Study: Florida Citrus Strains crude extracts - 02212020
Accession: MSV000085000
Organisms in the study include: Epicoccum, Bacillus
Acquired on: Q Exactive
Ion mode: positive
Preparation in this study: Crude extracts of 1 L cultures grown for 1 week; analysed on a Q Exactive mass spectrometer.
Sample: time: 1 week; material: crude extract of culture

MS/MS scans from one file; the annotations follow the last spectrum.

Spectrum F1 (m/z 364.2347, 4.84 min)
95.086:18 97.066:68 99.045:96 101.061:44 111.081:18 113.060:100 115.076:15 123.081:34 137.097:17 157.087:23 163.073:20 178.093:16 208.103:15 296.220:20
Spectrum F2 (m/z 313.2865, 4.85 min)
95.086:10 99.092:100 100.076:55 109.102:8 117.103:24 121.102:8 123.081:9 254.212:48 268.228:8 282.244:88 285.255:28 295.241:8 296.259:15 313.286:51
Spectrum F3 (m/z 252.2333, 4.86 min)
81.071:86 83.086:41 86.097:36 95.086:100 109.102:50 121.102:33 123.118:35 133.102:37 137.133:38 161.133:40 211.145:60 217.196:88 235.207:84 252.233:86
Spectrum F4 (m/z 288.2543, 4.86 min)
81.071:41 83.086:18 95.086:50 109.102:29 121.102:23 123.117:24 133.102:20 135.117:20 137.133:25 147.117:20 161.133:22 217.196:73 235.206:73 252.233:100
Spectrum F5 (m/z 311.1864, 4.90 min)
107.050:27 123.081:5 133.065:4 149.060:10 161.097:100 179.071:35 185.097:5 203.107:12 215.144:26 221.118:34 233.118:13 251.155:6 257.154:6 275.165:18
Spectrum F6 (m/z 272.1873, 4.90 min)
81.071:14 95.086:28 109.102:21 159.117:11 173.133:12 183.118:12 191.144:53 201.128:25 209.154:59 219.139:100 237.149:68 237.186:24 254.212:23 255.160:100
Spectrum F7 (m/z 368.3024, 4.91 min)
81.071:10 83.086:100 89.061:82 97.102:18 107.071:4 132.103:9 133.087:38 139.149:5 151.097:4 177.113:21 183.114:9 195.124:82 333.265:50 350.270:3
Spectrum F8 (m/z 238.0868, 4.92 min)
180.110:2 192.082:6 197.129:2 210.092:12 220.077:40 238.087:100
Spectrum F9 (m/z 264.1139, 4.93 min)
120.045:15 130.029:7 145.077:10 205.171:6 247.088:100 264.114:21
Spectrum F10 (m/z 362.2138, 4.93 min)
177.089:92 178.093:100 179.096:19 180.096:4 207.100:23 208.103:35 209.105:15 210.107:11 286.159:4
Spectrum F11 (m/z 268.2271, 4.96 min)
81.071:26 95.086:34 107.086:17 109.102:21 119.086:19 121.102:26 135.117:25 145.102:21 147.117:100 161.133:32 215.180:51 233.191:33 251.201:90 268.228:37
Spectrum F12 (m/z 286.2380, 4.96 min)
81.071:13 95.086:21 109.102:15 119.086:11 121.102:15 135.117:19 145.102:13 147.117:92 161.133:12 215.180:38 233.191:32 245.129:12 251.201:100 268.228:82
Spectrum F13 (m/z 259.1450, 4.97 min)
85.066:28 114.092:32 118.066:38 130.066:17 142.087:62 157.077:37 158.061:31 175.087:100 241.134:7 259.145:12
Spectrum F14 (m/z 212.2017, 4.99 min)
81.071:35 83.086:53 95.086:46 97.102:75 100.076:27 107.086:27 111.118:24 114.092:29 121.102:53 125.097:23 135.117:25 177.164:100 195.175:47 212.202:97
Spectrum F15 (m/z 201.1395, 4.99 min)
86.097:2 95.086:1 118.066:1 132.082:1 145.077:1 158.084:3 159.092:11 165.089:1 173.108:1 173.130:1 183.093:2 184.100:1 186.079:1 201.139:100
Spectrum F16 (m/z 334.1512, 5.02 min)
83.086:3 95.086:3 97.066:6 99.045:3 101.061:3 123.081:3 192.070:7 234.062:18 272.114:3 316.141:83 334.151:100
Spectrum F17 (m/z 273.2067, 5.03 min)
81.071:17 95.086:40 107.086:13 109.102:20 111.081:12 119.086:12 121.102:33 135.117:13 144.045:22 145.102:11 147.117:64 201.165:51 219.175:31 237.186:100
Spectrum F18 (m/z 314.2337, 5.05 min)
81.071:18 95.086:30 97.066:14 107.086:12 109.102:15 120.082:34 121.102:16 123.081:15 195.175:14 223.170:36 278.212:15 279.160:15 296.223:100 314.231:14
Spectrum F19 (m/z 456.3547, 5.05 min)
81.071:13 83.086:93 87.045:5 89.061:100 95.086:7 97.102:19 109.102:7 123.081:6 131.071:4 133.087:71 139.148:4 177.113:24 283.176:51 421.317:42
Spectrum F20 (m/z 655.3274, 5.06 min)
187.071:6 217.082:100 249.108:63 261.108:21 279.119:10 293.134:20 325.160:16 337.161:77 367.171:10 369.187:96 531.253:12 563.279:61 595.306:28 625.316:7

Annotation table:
F1 (364.2347): C17H34NO7+; most likely C17H30O7 as [M+NH4]+. No structure assigned.
Peaks:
  157.087: C8H13O3+
  137.097: C9H13O+
  123.081: C8H11O+
  115.076: C6H11O2+
  113.060: C6H9O2+
  111.081: C7H11O+
  101.061: C5H9O2+
  99.045: C5H7O2+
  97.066: C6H9O+
  95.086: C7H11+
F2 (313.2865): C18H37N2O2+; most likely C18H36N2O2 as [M+H]+. No structure assigned.
Peaks:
  313.286: C18H37N2O2+ (precursor)
  296.259: C18H34NO2+ (loss of NH3)
  285.255: C16H33N2O2+ (loss of C2H4)
  282.244: C17H32NO2+ (loss of CH5N)
  268.228: C16H30NO2+ (loss of C2H7N)
  254.212: C15H28NO2+ (loss of C3H9N)
  123.081: C8H11O+
  121.102: C9H13+
  117.103: C5H13N2O+
  109.102: C8H13+
  100.076: C5H10NO+
  99.092: C5H11N2+
  95.086: C7H11+
F3 (252.2333): The ion is C16H30NO+. Possibly an in-source product of F4.
Peaks:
  252.233: C16H30NO+ (precursor)
  235.207: C16H27O+ (loss of NH3)
  217.196: C16H25+ (loss of H2O + NH3)
  137.133: C10H17+
  133.102: C10H13+
  123.118: C9H15+
  121.102: C9H13+
  109.102: C8H13+
  95.086: C7H11+
  86.097: C5H12N+
  83.086: C6H11+
  81.071: C6H9+
F4 (288.2543): The ion is C16H34NO3+. Estimated probability 0.98.
Peaks:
  252.233: C16H30NO+ (loss of 2 H2O)
  235.206: C16H27O+ (loss of 2 H2O + NH3)
  217.196: C16H25+ (loss of H9NO3)
  147.117: C11H15+
  137.133: C10H17+
  135.117: C10H15+
  133.102: C10H13+
  123.117: C9H15+
  121.102: C9H13+
  109.102: C8H13+
  95.086: C7H11+
  83.086: C6H11+
  81.071: C6H9+
F5 (311.1864): Ion formula probably C17H27O5+.
Peaks:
  275.165: C17H23O3+ (loss of 2 H2O)
  257.154: C17H21O2+ (loss of 3 H2O)
  233.118: C14H17O3+ (loss of C3H10O2)
  221.118: C13H17O3+ (loss of C4H10O2)
  215.144: C15H19O+ (loss of C2H8O4)
  179.071: C10H11O3+
  161.097: C11H13O+
  149.060: C9H9O2+
  123.081: C8H11O+
  107.050: C7H7O+
F6 (272.1873): The ion is C14H26NO4+. Estimated probability 1.00.
Peaks:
  255.160: C14H23O4+ (loss of NH3)
  237.149: C14H21O3+ (loss of H2O + NH3)
  219.139: C14H19O2+ (loss of 2 H2O + NH3)
  209.154: C13H21O2+ (loss of CH5NO2)
  201.128: C14H17O+ (loss of H9NO3)
  191.144: C13H19O+ (loss of CH7NO3)
  183.118: C14H15+ (loss of H11NO4)
  173.133: C13H17+ (loss of CH9NO4)
  159.117: C12H15+
  109.102: C8H13+
  95.086: C7H11+
  81.071: C6H9+
F7 (368.3024): C18H42NO6+; most likely C18H38O6 as [M+NH4]+. No structure assigned.
Peaks:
  333.265: C18H37O5+ (loss of H2O + NH3)
  195.124: C8H19O5+
  177.113: C8H17O4+
  139.149: C10H19+
  133.087: C6H13O3+
  97.102: C7H13+
  89.061: C4H9O2+
  83.086: C6H11+
  81.071: C6H9+
Possible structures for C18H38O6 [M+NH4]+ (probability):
  OCCCCCCCCCCOCCOCCOCCOCCO (in silico): 8%
  1-[2-[2-[2-(2-hydroxyethoxy)ethoxy]ethoxy]ethoxy]decan-2-ol, CCCCCCCCC(O)COCCOCCOCCOCCO: 3%
  something else: 89%
F8 (238.0868): C15H12NO2+; most likely C15H11NO2 as [M+H]+. No structure assigned. Estimated probability 0.94.
Peaks:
  238.087: C15H12NO2+ (precursor)
  220.077: C15H10NO+ (loss of H2O)
  210.092: C14H12NO+ (loss of CO)
  192.082: C14H10N+ (loss of CH2O2)
Possible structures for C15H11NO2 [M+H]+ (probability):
  3-[(2-hydroxyphenyl)methylidene]-1H-indol-2-one, O=C1Nc2ccccc2C1=Cc1ccccc1O: 5%
  3-[(4-hydroxyphenyl)methylidene]-1H-indol-2-one, O=C1Nc2ccccc2C1=Cc1ccc(O)cc1: 5%
  2-[(2-hydroxyphenyl)methylidene]-1H-indol-3-one, O=C1C(=Cc2ccccc2O)Nc2ccccc21: 4%
  something else: 86%
F9 (264.1139): C16H14N3O+; most likely C16H13N3O as [M+H]+. No structure assigned.
Peaks:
  264.114: C16H14N3O+ (precursor)
  247.088: C16H11N2O+ (loss of NH3)
  145.077: C9H9N2+
  120.045: C7H6NO+
Possible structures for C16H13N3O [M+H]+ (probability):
  2-(1H-indol-3-yl)-2,3-dihydro-1H-quinazolin-4-one, O=C1NC(c2c[nH]c3ccccc23)Nc2ccccc21: 27%
  2-(1H-indol-6-yl)-2,3-dihydro-1H-quinazolin-4-one, O=C1NC(c2ccc3cc[nH]c3c2)Nc2ccccc21: 8%
  2-(1H-indol-5-yl)-2,3-dihydro-1H-quinazolin-4-one, O=C1NC(c2ccc3[nH]ccc3c2)Nc2ccccc21: 3%
  something else: 62%
F10 (362.2138): No annotation.
F11 (268.2271): Ion formula probably C16H30NO2+. Co-elutes with F12, which gives this ion as a fragment: possibly formed in the source.
Peaks:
  268.228: C16H30NO2+ (precursor)
  251.201: C16H27O2+ (loss of NH3)
  233.191: C16H25O+ (loss of H2O + NH3)
  215.180: C16H23+ (loss of 2 H2O + NH3)
  147.117: C11H15+
  145.102: C11H13+
  135.117: C10H15+
  121.102: C9H13+
  119.086: C9H11+
  109.102: C8H13+
  107.086: C8H11+
  95.086: C7H11+
  81.071: C6H9+
F12 (286.2380): The ion is C16H32NO3+.
Peaks:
  268.228: C16H30NO2+ (loss of H2O)
  251.201: C16H27O2+ (loss of H2O + NH3)
  233.191: C16H25O+ (loss of 2 H2O + NH3)
  215.180: C16H23+ (loss of H9NO3)
  147.117: C11H15+
  145.102: C11H13+
  135.117: C10H15+
  121.102: C9H13+
  119.086: C9H11+
  109.102: C8H13+
  95.086: C7H11+
  81.071: C6H9+
F13 (259.1450): The ion is C15H19N2O2+.
Peaks:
  259.145: C15H19N2O2+ (precursor)
  241.134: C15H17N2O+ (loss of H2O)
  175.087: C10H11N2O+ (loss of C5H8O)
  158.061: C10H8NO+
  157.077: C10H9N2+
  142.087: C7H12NO2+
  130.066: C9H8N+
  118.066: C8H8N+
  114.092: C6H12NO+
  85.066: C5H9O+
F14 (212.2017): The ion is C13H26NO+.
Peaks:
  212.202: C13H26NO+ (precursor)
  195.175: C13H23O+ (loss of NH3)
  177.164: C13H21+ (loss of H2O + NH3)
  135.117: C10H15+ (loss of C3H11NO)
  125.097: C8H13O+ (loss of C5H13N)
  114.092: C6H12NO+ (loss of C7H14)
  111.118: C8H15+
  107.086: C8H11+
  100.076: C5H10NO+
  97.102: C7H13+
  95.086: C7H11+
  83.086: C6H11+
  81.071: C6H9+
F15 (201.1395): The ion is C13H17N2+.
Peaks:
  201.139: C13H17N2+ (precursor)
  173.108: C11H13N2+ (loss of C2H4)
  159.092: C10H11N2+ (loss of C3H6)
  158.084: C10H10N2+•
  145.077: C9H9N2+ (loss of C4H8)
  132.082: C9H10N+ (loss of C4H7N)
  118.066: C8H8N+ (loss of C5H9N)
  95.086: C7H11+
  86.097: C5H12N+
F16 (334.1512): Ion formula probably C14H24NO8+. Estimated probability 0.59.
Peaks:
  334.151: C14H24NO8+ (precursor)
  316.141: C14H22NO7+ (loss of H2O)
  234.062: C8H12NO7+
  97.066: C6H9O+
Possible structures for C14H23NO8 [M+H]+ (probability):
  OCC1=CC(NC2C=C(CO)C(O)C(O)C2O)C(O)C(O)C1O: 13%
  something else: 87%
F17 (273.2067): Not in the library, but it fragments like 8-hydroxy-8-(3-octyloxiran-2-yl)octanoic acid (CCCCCCCCC1OC1C(O)CCCCCCC(=O)O) offset by -42.0470 = -C3H6. Ion C15H29O4+, neutral C15H28O4. Treat the relationship as a lead only.
Peaks:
  237.186: C15H25O2+ (loss of 2 H2O)
  219.175: C15H23O+ (loss of 3 H2O)
  201.165: C15H21+ (loss of H8O4)
  147.117: C11H15+
  145.102: C11H13+
  135.117: C10H15+
  121.102: C9H13+
  119.086: C9H11+
  111.081: C7H11O+
  109.102: C8H13+
  107.086: C8H11+
  95.086: C7H11+
  81.071: C6H9+
F18 (314.2337): The ion is C17H32NO4+. Estimated probability 0.95.
Peaks:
  314.231: C17H32NO4+ (precursor)
  296.223: C17H30NO3+ (loss of H2O)
  278.212: C17H28NO2+ (loss of 2 H2O)
  223.170: C14H23O2+ (loss of C3H9NO2)
  195.175: C13H23O+
  123.081: C8H11O+
  121.102: C9H13+
  120.082: C8H10N+
  109.102: C8H13+
  107.086: C8H11+
  97.066: C6H9O+
  95.086: C7H11+
  81.071: C6H9+
F19 (456.3547): C22H50NO8+; most likely C22H46O8 as [M+NH4]+. No structure assigned. Estimated probability 0.95.
Peaks:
  421.317: C22H45O7+ (loss of H2O + NH3)
  283.176: C12H27O7+
  177.113: C8H17O4+
  139.148: C10H19+
  133.087: C6H13O3+
  131.071: C6H11O3+
  123.081: C8H11O+
  109.102: C8H13+
  97.102: C7H13+
  95.086: C7H11+
  89.061: C4H9O2+
  87.045: C4H7O2+
  83.086: C6H11+
  81.071: C6H9+
Possible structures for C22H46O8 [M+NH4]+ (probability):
  CCCCCCCCC(O)COCCOCCOCCOCCOCCOCCO: 20%
  OCCCCCCCCCCOCCOCCOCCOCCOCCOCCO (in silico): 4%
  something else: 76%
F20 (655.3274): Unassigned.
